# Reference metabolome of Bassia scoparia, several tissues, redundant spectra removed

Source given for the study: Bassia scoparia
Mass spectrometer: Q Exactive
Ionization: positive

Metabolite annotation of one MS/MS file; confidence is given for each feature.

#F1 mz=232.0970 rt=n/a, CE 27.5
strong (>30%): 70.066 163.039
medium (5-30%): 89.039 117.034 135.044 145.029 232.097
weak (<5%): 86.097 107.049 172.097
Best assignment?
Likely formula C13H13NO3 ([M+H]+, ion C13H14NO3+). Likely class: Cinnamic acids and derivatives. Confidence 0.93.
Annotated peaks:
  232.097: C13H14NO3+ precursor
  163.039: C9H7O3+ (loss of C4H7N)
  145.029: C9H5O2+ (loss of C4H9NO)
  135.044: C8H7O2+ (loss of C5H7NO)
  117.034: C8H5O+ (loss of C5H9NO2)
  89.039: C7H5+ (loss of C6H9NO3)
  70.066: C4H8N+ (loss of C9H6O3)
Structure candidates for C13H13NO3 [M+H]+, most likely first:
  O=C(C=Cc1ccc(O)c(O)c1)N1C=CCC1 (in silico) 0.16
  not listed 0.84

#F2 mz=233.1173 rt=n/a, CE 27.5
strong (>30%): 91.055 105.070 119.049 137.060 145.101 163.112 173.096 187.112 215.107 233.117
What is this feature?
Composition C14H17O3+; not identified further. Confidence 1.00.
Annotated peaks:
  233.117: C14H17O3+ precursor
  215.107: C14H15O2+ (loss of H2O)
  187.112: C13H15O+ (loss of CH2O2)
  173.096: C12H13O+ (loss of C2H4O2)
  163.112: C11H15O+ (loss of C3H2O2)
  145.101: C11H13+ (loss of C3H4O3)
  137.060: C8H9O2+ (loss of C6H8O)
  119.049: C8H7O+ (loss of C6H10O2)
  105.070: C8H9+ (loss of C6H8O3)
  91.055: C7H7+ (loss of C7H10O3)

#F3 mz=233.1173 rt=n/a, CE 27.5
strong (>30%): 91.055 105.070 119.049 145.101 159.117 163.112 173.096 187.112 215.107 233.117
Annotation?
Composition C14H17O3+; not identified further. Confidence 1.00.
Annotated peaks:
  233.117: C14H17O3+ precursor
  215.107: C14H15O2+ (loss of H2O)
  187.112: C13H15O+ (loss of CH2O2)
  173.096: C12H13O+ (loss of C2H4O2)
  163.112: C11H15O+ (loss of C3H2O2)
  159.117: C12H15+ (loss of C2H2O3)
  145.101: C11H13+ (loss of C3H4O3)
  119.049: C8H7O+ (loss of C6H10O2)
  105.070: C8H9+ (loss of C6H8O3)
  91.055: C7H7+ (loss of C7H10O3)

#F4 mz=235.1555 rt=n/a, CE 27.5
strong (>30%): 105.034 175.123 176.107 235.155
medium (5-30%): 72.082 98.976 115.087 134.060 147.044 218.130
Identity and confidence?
Composition C12H19N4O+; not identified further. Likely class: Benzene and substituted derivatives. Confidence 1.00.
Annotated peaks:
  235.155: C12H19N4O+ precursor
  218.130: C12H16N3O+ (loss of NH3)
  176.107: C11H14NO+ (loss of CH5N3)
  175.123: C11H15N2+ (loss of CH4N2O)
  134.060: C8H8NO+ (loss of C4H11N3)
  115.087: C5H11N2O+ (loss of C7H8N2)
  105.034: C7H5O+ (loss of C5H14N4)
  72.082: C4H10N+ (loss of C8H9N3O)

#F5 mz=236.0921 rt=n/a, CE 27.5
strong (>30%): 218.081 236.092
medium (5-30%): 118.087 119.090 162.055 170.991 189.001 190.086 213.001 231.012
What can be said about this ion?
Composition C12H14NO4+; not identified further. Confidence 0.97.
Annotated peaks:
  236.092: C12H14NO4+ precursor
  218.081: C12H12NO3+ (loss of H2O)
  190.086: C11H12NO2+ (loss of CH2O2)
  162.055: C9H8NO2+ (loss of C3H6O2)

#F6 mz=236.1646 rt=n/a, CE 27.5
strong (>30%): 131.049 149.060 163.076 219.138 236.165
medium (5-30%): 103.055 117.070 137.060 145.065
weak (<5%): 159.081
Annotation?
Composition C14H22NO2+; not identified further. Likely class: Tetrahydroisoquinolines. Confidence 1.00.
Annotated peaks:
  236.165: C14H22NO2+ precursor
  219.138: C14H19O2+ (loss of NH3)
  163.076: C10H11O2+ (loss of C4H11N)
  159.081: C11H11O+ (loss of C3H11NO)
  149.060: C9H9O2+ (loss of C5H13N)
  137.060: C8H9O2+ (loss of C6H13N)
  117.070: C9H9+ (loss of C5H13NO2)
  103.055: C8H7+ (loss of C6H15NO2)

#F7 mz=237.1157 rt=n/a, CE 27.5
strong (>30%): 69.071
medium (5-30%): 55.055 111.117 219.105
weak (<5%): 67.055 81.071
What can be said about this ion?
No confident match or formula.

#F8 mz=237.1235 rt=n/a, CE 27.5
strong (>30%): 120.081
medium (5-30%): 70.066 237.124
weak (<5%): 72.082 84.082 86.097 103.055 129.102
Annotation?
Likely formula C12H16N2O3 ([M+H]+, ion C12H17N2O3+). Likely class: Carboxylic acids and derivatives. Confidence 0.95.
Annotated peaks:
  237.124: C12H17N2O3+ precursor
  120.081: C8H10N+ (loss of C4H7NO3)
  103.055: C8H7+ (loss of C4H10N2O3)
  84.082: C5H10N+ (loss of C7H7NO3)
  70.066: C4H8N+ (loss of C8H9NO3)
Structure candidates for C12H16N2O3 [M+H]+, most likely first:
  2-(ethylcarbamoylamino)-3-phenylpropanoic acid, CCNC(=O)NC(Cc1ccccc1)C(=O)O 0.14
  Ala-phe, CC(N)C(=O)NC(Cc1ccccc1)C(=O)O 0.11
  beta-Ala-Phe, NCCC(=O)NC(Cc1ccccc1)C(=O)O 0.05
  not listed 0.70
